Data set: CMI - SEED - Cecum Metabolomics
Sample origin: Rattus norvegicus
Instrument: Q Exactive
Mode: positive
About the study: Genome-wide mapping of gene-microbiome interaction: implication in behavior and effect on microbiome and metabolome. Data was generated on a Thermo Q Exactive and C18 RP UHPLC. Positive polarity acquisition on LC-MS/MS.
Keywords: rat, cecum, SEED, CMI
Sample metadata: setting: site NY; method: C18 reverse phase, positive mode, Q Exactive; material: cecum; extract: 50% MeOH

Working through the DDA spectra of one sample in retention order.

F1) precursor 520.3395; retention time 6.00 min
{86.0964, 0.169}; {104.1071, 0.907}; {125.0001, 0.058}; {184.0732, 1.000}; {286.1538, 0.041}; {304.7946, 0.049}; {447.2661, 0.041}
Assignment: Peaks explained: 184.0732 C5H15NO4P+, 104.1071 C5H14NO+, 86.0964 C5H12N+. Level 3: LPC 18:2 | C26H50NO7P | [M+H]+.

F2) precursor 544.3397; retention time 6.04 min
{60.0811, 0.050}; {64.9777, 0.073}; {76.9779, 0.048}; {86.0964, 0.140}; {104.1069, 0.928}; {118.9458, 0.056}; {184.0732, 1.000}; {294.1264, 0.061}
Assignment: lysophosphatidylcholine; LPC 20:4; C28H50NO7P; [M+H]+.

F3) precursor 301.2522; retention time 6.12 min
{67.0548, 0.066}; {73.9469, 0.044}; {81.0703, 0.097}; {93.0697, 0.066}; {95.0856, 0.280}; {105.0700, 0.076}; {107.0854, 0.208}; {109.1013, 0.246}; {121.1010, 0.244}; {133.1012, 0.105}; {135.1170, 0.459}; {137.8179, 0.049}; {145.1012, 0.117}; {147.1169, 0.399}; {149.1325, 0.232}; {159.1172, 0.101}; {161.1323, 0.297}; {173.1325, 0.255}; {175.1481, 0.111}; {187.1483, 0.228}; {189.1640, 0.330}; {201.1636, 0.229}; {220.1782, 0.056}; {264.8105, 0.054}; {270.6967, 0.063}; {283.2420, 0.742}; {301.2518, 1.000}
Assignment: Ion formula C21H33O+; adduct and structure open. Likely class: Steroids and steroid derivatives.

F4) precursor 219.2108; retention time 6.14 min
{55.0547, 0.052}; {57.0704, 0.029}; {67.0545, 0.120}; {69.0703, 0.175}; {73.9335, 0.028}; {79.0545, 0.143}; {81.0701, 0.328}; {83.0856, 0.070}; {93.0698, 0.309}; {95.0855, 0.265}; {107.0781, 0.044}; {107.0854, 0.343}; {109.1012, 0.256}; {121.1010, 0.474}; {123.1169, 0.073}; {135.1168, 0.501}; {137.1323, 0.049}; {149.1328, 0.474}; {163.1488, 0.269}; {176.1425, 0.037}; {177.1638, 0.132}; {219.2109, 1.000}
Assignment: Ion formula C16H27+; adduct and structure open.

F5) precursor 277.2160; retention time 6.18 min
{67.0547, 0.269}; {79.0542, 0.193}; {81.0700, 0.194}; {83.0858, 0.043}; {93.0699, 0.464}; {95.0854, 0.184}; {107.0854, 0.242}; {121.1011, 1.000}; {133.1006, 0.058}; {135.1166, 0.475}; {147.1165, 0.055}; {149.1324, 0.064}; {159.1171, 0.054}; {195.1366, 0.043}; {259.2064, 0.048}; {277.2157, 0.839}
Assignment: Fragments: 135.1166 C10H15+, 121.1011 C9H13+, 93.0699 C7H9+. Ion formula C18H29O2+; adduct and structure open.

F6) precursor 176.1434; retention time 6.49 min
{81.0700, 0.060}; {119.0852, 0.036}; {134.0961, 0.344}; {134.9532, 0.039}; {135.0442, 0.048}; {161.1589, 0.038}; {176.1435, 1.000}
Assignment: Peaks explained: 134.0961 C9H12N+, 119.0852 C9H11+, 81.0700 C6H9+. Ion formula C12H18N+; adduct and structure open.

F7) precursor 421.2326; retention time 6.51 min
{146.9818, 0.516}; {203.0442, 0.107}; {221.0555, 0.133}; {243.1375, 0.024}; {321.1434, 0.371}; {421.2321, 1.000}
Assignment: Peaks explained: 321.1434 C12H27NaO6P+, 146.9818 C2H5NaO4P+. Ion C18H39NaO7P+, likely [M+Na]+ of C18H39O7P; structure open. Likely class: Organic phosphoric acids and derivatives.
Ranked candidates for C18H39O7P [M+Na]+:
Tri(butoxyethyl)phosphate, CCCCOCCOP(=O)(OCCOCCCC)OCCOCCCC: 0.17
none of these: 0.83

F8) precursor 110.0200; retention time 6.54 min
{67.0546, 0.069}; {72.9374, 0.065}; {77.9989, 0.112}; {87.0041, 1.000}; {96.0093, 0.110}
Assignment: No annotation.

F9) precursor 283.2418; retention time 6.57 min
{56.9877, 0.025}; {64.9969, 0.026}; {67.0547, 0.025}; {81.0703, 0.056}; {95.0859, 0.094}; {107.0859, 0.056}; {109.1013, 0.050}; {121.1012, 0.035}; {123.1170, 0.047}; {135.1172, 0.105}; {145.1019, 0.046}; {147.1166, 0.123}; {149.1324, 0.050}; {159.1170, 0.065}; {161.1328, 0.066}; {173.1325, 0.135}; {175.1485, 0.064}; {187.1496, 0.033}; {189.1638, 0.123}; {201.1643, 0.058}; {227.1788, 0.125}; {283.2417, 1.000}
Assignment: Assigned ions: 227.1788 C17H23+, 189.1638 C14H21+, 173.1325 C13H17+. Ion formula C21H31+; adduct and structure open.
Ranked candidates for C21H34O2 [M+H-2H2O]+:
C=CC1CCC2C3C(O)CC4CC(O)CCC4(C)C3CCC12C: 0.15
C=CC1CCC2C3CCC4CC(O)CCC4(C)C3CC(O)C12C: 0.09
none of these: 0.76

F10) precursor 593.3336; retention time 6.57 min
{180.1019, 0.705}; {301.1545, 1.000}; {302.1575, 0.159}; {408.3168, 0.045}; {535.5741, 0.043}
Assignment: Fragment formulas: 301.1545 C17H21N2O3+, 180.1019 C10H14NO2+. Ion C33H45N4O6+, likely [M+H]+ of C33H44N4O6; structure open. Likely class: Tetrapyrroles and derivatives.
Ranked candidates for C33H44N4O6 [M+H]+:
Urobilinogen, CCC1=C(C)C(Cc2[nH]c(Cc3[nH]c(CC4NC(=O)C(C)=C4CC)c(C)c3CCC(=O)O)c(CCC(=O)O)c2C)NC1=O: 0.30
none of these: 0.70

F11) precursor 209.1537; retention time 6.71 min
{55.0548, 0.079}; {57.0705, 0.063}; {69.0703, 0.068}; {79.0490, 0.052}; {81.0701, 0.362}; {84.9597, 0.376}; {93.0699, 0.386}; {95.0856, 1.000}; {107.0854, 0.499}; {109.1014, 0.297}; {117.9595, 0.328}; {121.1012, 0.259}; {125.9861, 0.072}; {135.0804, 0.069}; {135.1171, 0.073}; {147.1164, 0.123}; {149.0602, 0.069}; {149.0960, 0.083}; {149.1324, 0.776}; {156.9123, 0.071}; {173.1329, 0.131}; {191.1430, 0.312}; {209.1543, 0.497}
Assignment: Ion formula C13H21O2+; adduct and structure open.

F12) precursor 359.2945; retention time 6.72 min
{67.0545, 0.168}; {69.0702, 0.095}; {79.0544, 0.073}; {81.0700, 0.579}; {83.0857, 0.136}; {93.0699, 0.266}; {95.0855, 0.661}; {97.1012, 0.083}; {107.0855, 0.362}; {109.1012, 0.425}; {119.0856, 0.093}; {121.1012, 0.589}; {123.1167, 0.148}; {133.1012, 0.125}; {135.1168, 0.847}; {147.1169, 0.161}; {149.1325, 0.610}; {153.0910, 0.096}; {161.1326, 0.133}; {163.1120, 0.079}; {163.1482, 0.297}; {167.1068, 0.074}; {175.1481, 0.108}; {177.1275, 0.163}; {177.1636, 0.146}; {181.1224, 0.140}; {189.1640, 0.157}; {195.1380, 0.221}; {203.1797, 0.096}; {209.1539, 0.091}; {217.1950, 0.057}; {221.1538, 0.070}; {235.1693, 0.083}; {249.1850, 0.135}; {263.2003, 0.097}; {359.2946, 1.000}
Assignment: Neutral formula C24H40O3 ([M+H-H2O]+); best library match Lithocholic acid, SMILES CC(CCC(=O)O)C1CCC2C3CCC4CC(O)CCC4(C)C3CCC12C.

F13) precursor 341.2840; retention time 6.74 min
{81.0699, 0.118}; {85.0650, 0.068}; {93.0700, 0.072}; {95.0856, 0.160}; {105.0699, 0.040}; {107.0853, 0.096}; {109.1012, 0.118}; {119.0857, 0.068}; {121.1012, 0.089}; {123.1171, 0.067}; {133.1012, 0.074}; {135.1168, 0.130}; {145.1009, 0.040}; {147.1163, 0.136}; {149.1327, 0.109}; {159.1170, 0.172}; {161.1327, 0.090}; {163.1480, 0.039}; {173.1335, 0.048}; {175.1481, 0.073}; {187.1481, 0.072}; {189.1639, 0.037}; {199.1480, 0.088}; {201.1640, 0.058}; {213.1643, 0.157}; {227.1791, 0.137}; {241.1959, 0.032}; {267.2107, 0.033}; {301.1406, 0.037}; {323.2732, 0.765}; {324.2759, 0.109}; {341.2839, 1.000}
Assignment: Fragments: 323.2732 C24H35+, 227.1791 C17H23+, 213.1643 C16H21+, 159.1170 C12H15+, 147.1163 C11H15+, 95.0856 C7H11+. Ion formula C24H37O+; adduct and structure open.
Ranked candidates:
CC(CCC=O)C1CCC2C3CCC4CC(O)CCC4(C)C3=CCC12C as [M+H-H2O]+: 0.04
CC(=O)CCCC1CCC2C3CC=C4CC(O)CCC4(C)C3CCC12C as [M+H-H2O]+: 0.03
Lithocholic acid, CC(CCC(=O)O)C1CCC2C3CCC4CC(O)CCC4(C)C3CCC12C as [M+H-2H2O]+: 0.03
none of these: 0.90

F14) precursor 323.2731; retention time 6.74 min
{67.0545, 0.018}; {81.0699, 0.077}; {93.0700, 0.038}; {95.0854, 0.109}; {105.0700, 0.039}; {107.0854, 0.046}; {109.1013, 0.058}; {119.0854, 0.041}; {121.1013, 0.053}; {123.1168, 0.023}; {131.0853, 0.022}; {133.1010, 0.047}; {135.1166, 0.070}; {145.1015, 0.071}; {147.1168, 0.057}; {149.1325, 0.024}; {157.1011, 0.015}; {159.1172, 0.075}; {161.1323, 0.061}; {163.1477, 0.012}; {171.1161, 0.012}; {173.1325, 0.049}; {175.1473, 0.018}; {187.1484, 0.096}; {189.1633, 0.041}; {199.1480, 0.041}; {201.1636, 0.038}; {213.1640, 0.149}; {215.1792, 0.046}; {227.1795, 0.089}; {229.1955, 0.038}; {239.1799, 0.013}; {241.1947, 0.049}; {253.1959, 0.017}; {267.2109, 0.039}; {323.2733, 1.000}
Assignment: Ion formula C24H35+; adduct and structure open.

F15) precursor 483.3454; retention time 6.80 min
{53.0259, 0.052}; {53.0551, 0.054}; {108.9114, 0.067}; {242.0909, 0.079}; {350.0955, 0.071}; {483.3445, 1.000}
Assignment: Unassigned.

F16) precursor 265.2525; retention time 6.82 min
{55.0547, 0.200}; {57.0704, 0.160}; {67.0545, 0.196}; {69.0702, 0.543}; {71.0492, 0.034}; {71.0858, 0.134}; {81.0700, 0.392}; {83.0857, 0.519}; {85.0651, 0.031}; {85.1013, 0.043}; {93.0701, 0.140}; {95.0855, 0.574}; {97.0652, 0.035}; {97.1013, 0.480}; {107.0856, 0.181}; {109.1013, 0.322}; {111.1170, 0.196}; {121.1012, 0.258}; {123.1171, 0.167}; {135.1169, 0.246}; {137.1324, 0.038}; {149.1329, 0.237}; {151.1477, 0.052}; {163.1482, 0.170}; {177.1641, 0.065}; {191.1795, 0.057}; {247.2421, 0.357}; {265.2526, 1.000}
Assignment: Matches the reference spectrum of FA 18:1: C18H34O2, ion [M+H-H2O]+.

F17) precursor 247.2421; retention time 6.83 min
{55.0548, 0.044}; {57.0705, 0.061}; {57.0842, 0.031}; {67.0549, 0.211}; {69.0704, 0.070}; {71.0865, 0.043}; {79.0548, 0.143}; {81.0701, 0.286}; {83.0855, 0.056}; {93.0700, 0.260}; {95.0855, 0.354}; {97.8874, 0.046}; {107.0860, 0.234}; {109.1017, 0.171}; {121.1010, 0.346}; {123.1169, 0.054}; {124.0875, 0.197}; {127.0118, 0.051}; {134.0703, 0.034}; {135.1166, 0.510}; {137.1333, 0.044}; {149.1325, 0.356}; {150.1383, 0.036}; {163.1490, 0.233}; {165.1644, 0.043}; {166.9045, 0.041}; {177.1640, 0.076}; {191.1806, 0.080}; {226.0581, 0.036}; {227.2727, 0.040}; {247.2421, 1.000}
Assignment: Peaks explained: 149.1325 C11H17+, 135.1166 C10H15+, 95.0855 C7H11+. Ion formula C18H31+; adduct and structure open.

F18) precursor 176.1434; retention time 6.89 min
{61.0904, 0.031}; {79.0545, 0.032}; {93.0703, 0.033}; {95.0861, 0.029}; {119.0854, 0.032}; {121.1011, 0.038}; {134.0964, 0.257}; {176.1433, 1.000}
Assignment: Peaks explained: 134.0964 C9H12N+, 121.1011 C9H13+, 93.0703 C7H9+, 79.0545 C6H7+. Ion formula C12H18N+; adduct and structure open.
